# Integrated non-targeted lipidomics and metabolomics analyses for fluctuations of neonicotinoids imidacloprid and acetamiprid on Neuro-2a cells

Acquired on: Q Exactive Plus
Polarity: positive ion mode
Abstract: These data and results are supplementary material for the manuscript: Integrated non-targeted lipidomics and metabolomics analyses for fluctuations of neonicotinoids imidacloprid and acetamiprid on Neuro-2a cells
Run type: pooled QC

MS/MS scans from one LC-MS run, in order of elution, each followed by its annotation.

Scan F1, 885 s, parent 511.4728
57.0708/0.65 [C4H9+] 68.0921/0.04 68.0961/0.07 71.0863/1.00 [C5H11+] 72.0896/0.04 83.0499/0.05 [C5H7O+] 85.1018/0.86 [C6H13+] 99.1174/0.14 [C7H15+] 101.0603/0.49 [C5H9O2+] 111.0445/0.36 [C6H7O2+] 113.1328/0.09 [C8H17+] 127.1484/0.05 [C9H19+] 129.0549/0.81 [C6H9O3+] 130.0582/0.04 147.0653/0.68 [C6H11O4+] 148.0690/0.04
Assignment: Ion formula C32H63O4+; adduct and structure open.

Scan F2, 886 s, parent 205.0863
57.0708/0.14 [C4H9+] 60.0453/0.04 116.0532/0.04 145.0498/0.04 146.9615/0.05 149.0235/1.00 [C8H5O3+ (loss of C4H8)] 150.0268/0.08 181.0110/0.36 181.9509/0.05 182.0116/0.03 182.9906/0.10
Assignment: Ion formula C12H13O3+; adduct and structure open.
Structure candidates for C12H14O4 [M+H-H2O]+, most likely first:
- Diethyl phthalate, CCOC(=O)c1ccccc1C(=O)OCC (15%)
- Monobutyl phthalate, CCCCOC(=O)c1ccccc1C(=O)O (10%)
- none of these (75%)

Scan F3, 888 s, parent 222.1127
58.0660/0.30 [C3H8N+] 59.0738/0.03 91.0544/0.05 [C7H7+] 95.0861/0.03 109.1013/0.02 111.0809/0.04 [C7H11O+] 119.0495/0.53 [C8H7O+] 120.0528/0.04 121.0653/0.03 [C8H9O+] 135.0443/0.05 [C8H7O2+ (loss of C4H9NO)] 149.0235/0.14 [C8H5O3+ (loss of C4H11N)] 153.0914/0.02 163.0391/0.19 [C9H7O3+ (loss of C3H9N)] 175.1484/0.03 178.1229/0.71 [C11H16NO+ (loss of CO2)] 179.1266/0.07 193.1587/0.03 222.1127/1.00 [precursor]
Assignment: Ion formula C12H16NO3+; adduct and structure open.
Structure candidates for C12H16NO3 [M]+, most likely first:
- C[N+](C)(C)CC(=O)c1ccc(C(=O)O)cc1 (in silico) (9%)
- C[N+](C)(C)C(C(=O)O)C(=O)c1ccccc1 (in silico) (7%)
- none of these (84%)

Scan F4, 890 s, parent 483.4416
57.0708/0.87 [C4H9+] 60.9844/0.04 69.0086/0.04 71.0863/0.82 [C5H11+] 73.0580/0.04 85.1018/1.00 [C6H13+] 98.1046/0.06 98.1099/0.05 99.1174/0.19 [C7H15+] 101.0602/0.61 [C5H9O2+] 111.0446/0.45 [C6H7O2+] 113.1330/0.06 [C8H17+] 129.0549/0.71 [C6H9O3+] 147.0656/0.60 [C6H11O4+]
Assignment: Ion formula C30H59O4+; adduct and structure open.

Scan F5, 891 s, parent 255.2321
57.0708/0.56 [C4H9+] 69.0707/0.74 [C5H9+] 71.0864/0.37 [C5H11+] 81.0705/0.49 [C6H9+] 83.0862/1.00 [C6H11+] 95.0862/0.61 [C7H11+] 97.1017/0.87 [C7H13+] 107.0857/0.36 [C8H11+] 109.1015/0.52 [C8H13+] 113.1077/0.79 121.1017/0.42 [C9H13+] 135.1171/0.51 [C10H15+] 149.1325/0.35 215.9001/0.33 230.9936/0.39 232.9205/0.36 244.8598/0.34 255.2328/0.32 [precursor]
Assignment: Ion formula C16H31O2+; adduct and structure open.

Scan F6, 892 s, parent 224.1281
58.0660/0.10 [C3H8N+] 60.0816/0.06 [C3H10N+] 79.0550/0.04 [C6H7+] 93.0705/0.15 [C7H9+] 119.0495/0.02 121.0651/0.22 [C8H9O+] 149.0235/0.04 155.9748/0.04 165.0549/0.64 [C9H9O3+ (loss of C3H9N)] 166.0582/0.06 177.9567/0.03 179.1264/0.02 200.9727/0.03 224.1283/1.00 [precursor]
Assignment: Ion formula C12H18NO3+; adduct and structure open.

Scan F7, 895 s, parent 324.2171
57.0707/0.24 [C4H9+] 81.0704/0.07 [C6H9+] 83.0863/0.07 [C6H11+] 97.1020/0.05 [C7H13+] 98.1064/0.07 109.1017/0.09 [C8H13+] 118.0871/0.05 139.1123/0.06 [C9H15O+] 149.0236/1.00 [C8H5O3+] 221.8712/0.17 227.8495/0.05 239.8831/0.06 253.8801/0.17 272.8550/0.07 278.8208/0.23 300.8503/0.28 301.8958/0.07 302.9030/0.05
Assignment: C18H30NO4+; most likely C18H26O4 as [M+NH4]+. No structure assigned.
Structure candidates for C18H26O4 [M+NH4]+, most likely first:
- Decyl hydrogen phthalate, CCCCCCCCCCOC(=O)c1ccccc1C(=O)O (6%)
- Dipentyl phthalate, CCCCCOC(=O)c1ccccc1C(=O)OCCCCC (5%)
- Monoisodecyl phthalate, CC(C)CCCCCCCOC(=O)c1ccccc1C(=O)O (3%)
- none of these (86%)

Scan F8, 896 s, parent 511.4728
55.0551/0.04 [C4H7+] 57.0708/0.70 [C4H9+] 68.0922/0.04 68.0964/0.06 71.0863/1.00 [C5H11+] 72.0897/0.04 83.0500/0.03 85.1019/0.87 [C6H13+] 99.1173/0.13 [C7H15+] 101.0602/0.52 [C5H9O2+] 111.0445/0.31 [C6H7O2+] 113.1330/0.05 [C8H17+] 127.1483/0.03 129.0549/0.71 [C6H9O3+] 143.0708/0.03 147.0653/0.63 [C6H11O4+]
Assignment: Ion formula C32H63O4+; adduct and structure open.

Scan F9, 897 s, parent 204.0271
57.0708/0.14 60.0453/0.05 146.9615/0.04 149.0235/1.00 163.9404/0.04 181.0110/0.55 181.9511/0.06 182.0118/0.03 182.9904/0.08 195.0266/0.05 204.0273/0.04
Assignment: Unknown.

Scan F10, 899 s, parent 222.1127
58.0660/0.29 [C3H8N+] 59.0738/0.03 67.9548/0.03 91.0544/0.04 [C7H7+] 95.0861/0.03 [C7H11+] 107.0860/0.03 [C8H11+] 111.0809/0.04 [C7H11O+] 119.0495/0.50 [C8H7O+] 120.0528/0.04 121.1015/0.03 [C9H13+] 135.0443/0.06 [C8H7O2+ (loss of C4H9NO)] 149.0235/0.13 [C8H5O3+ (loss of C4H11N)] 163.0392/0.20 [C9H7O3+ (loss of C3H9N)] 175.1488/0.03 178.1229/0.64 [C11H16NO+ (loss of CO2)] 179.1262/0.07 193.1589/0.03 222.1127/1.00 [precursor]
Assignment: Ion formula C12H16NO3+; adduct and structure open.
Structure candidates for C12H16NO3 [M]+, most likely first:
- C[N+](C)(C)CC(=O)c1ccc(C(=O)O)cc1 (in silico) (9%)
- C[N+](C)(C)C(C(=O)O)C(=O)c1ccccc1 (in silico) (7%)
- none of these (84%)
